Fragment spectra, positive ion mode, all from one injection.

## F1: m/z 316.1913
strong (>30%): 86.097 [C5H12N+] 135.044 [C8H7O2+ loss of C11H19NO] 316.191 [C19H26NO3+ precursor]
medium (5-30%): 69.070 84.081 [C5H10N+] 87.100 112.076 [C6H10NO+] 136.048 168.139 187.076 [C12H11O2+ loss of C7H15NO] 194.155 [C12H20NO+ loss of C7H6O2] 213.092 [C14H13O2+ loss of C5H13NO] 231.101 [C14H15O3+ loss of C5H11N]
weak (<5%): 81.070 [C6H9+]
ID: Level 3: C19H25NO3 | [M+H]+ | piperettine or isomer | C1CCCN(C(=O)CCCCC=Cc2ccc3c(c2)OCO3)C1. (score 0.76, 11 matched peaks). RT = 5.1 min

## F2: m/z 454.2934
strong (>30%): 282.279 [C18H36NO+ loss of C3H9O6P] 313.274 [C19H37O3+ loss of C2H8NO4P]
medium (5-30%): 57.070 [C4H9+] 62.061 [C2H8NO+] 71.086 [C5H11+] 81.070 [C6H9+] 95.086 [C7H11+] 109.101 [C8H13+] 155.011 [C3H8O5P+] 283.243 314.277 365.321 383.332 384.334
ID: Fragments are those of a lysophosphatidylethanolamine. Mass fits LPE 16:0, C21H44NO7P, as [M+H]+. RT = 5.2 min

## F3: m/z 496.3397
strong (>30%): 104.107 [C5H14NO+] 184.074 [C5H15NO4P+]
medium (5-30%): 60.081 [C3H10N+] 86.097 [C5H12N+] 88.039 [C3H6NO2+] 125.000 [C2H6O4P+] 185.077 313.274 [C19H37O3+ loss of C5H14NO4P] 496.340 [C24H51NO7P+ precursor]
weak (<5%): 57.070 95.086 105.111 106.050 [C3H8NO3+] 478.330
ID: LPC 16:0, C24H50NO7P, [M+H]+; lysophosphatidylcholine by its class-specific fragments. RT = 5.3 min

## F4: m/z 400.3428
strong (>30%): 85.029 [C4H5O2+] 400.342 [C23H46NO4+ precursor]
medium (5-30%): 60.081 [C3H10N+] 86.032 364.283
weak (<5%): 144.102 341.269 [C20H37O4+ loss of C3H9N] 365.285
ID: The ion is C23H46NO4+. Confidence 1.00. RT = 5.3 min

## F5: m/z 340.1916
strong (>30%): 112.076 [C6H10NO+] 131.050 [C9H7O+] 161.060 [C10H9O2+ loss of C11H17NO] 179.131 [C11H17NO+•] 340.191 [C21H26NO3+ precursor]
medium (5-30%): 62.061 [C2H8NO+] 69.070 [C5H9+] 84.081 [C5H10N+] 86.097 [C5H12N+] 90.977 91.889 113.079 138.092 [C8H12NO+] 164.108 [C10H14NO+ loss of C11H12O2]
ID: The ion is C21H26NO3+. Likely class: Benzodioxoles. Confidence 0.99. RT = 5.4 min

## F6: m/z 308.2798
strong (>30%): 89.060 90.977 133.086 151.097 [C6H15O4+ loss of C10H23N]
medium (5-30%): 55.055 [C4H7+] 57.070 [C4H9+] 71.086 [C5H11+] 85.101 [C6H13+] 120.943 125.127 139.865 146.102 152.100 291.254 [C16H35O4+ loss of NH3]
ID: Ion C16H38NO4+, likely [M+NH4]+ of C16H34O4; structure open. Likely class: Organooxygen compounds. Confidence 0.97. RT = 5.4 min.
Ranked candidates for C16H34O4 [M+NH4]+: 49% 2-[2-(2-decoxyethoxy)ethoxy]ethanol, CCCCCCCCCCOCCOCCOCCO | 14% 2-[2-[2-(8-methylnonoxy)ethoxy]ethoxy]ethanol, CC(C)CCCCCCCOCCOCCOCCO | 6% 2-[2-[2-(3-methylnonoxy)ethoxy]ethoxy]ethanol, CCCCCCC(C)CCOCCOCCOCCO | 4% 2-[2-[2-(7-methylnonoxy)ethoxy]ethoxy]ethanol, CCC(C)CCCCCCOCCOCCOCCO | 27% something else

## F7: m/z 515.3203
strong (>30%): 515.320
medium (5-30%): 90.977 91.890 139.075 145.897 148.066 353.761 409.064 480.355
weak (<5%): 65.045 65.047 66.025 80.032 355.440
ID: No annotation. RT = 5.4 min

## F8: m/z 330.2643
strong (>30%): 76.040 [C2H6NO2+]
medium (5-30%): 69.070 [C5H9+] 81.070 [C6H9+] 83.086 [C6H11+] 95.086 [C7H11+] 97.101 [C7H13+] 107.086 [C8H11+] 109.101 [C8H13+] 121.101 [C9H13+] 163.148 [C12H19+ loss of C6H17NO4] 271.242 289.254 312.253 [C18H34NO3+ loss of H2O] 313.216
ID: Tentative: 3-hydroxyhexadecanoyl glycine (C18H35NO4, [M+H]+), CCCCCCCCCCCCCC(O)CC(=O)NCC(=O)O, or a close isomer. Branching and double-bond position are not determined by this spectrum. RT = 5.5 min

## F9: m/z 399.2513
strong (>30%): 55.055 [C4H7+] 57.070 [C4H9+ from *CCCC] 83.086 [C6H11+] 101.096 [C6H13O+ from *CCOCCCC] 199.074 [C6H16O5P+] 299.162 [C12H28O6P+ from *OP(=O)(OCCOCCCC)OCCOCCCC]
medium (5-30%): 71.086 [C5H11+] 85.028 [C4H5O2+] 98.984 [H4O4P+] 143.011 [C2H8O5P+] 200.077 300.165 343.223 399.251 [C18H40O7P+ precursor]
ID: Best structure, with high confidence: Tri(butoxyethyl)phosphate, CCCCOCCOP(=O)(OCCOCCCC)OCCOCCCC (C18H39O7P, [M+H]+). Confidence 0.95. RT = 5.6 min.
Ranked candidates for C18H39O7P [M+H]+: 95% Tri(butoxyethyl)phosphate, CCCCOCCOP(=O)(OCCOCCCC)OCCOCCCC | 5% something else

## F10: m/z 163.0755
strong (>30%): 105.034 [C7H5O+ loss of C3H6O]
medium (5-30%): 72.045 100.024 106.037 148.087 163.075 [C10H11O2+ precursor]
weak (<5%): 57.070 80.878 90.105 95.049 [C6H7O+ loss of C4H4O] 107.049 146.060
ID: The ion is C10H11O2+. Confidence 0.94. RT = 5.6 min

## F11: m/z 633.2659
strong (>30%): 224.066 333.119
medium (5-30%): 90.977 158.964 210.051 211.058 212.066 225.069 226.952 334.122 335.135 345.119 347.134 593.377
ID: No confident match or formula. RT = 5.7 min

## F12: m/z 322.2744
strong (>30%): 62.061 [C2H8NO+] 89.060
medium (5-30%): 57.070 [C4H9+] 67.055 [C5H7+] 71.086 [C5H11+] 81.070 [C6H9+] 85.101 [C6H13+] 91.890 95.086 [C7H11+] 107.071 111.081 [C7H11O+] 133.086 151.097 322.274 [C20H36NO2+ precursor]
ID: Lipid: NAE 18:3 (C20H35NO2, [M+H]+). RT = 5.7 min

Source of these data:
Organism: Homo sapiens
MS platform: Q Exactive
Preparation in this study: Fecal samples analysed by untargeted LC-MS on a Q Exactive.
Clinical group: inflammatory bowel disease
Material: feces
Dataset: IBD Stool Samples Metabolomics
Accession: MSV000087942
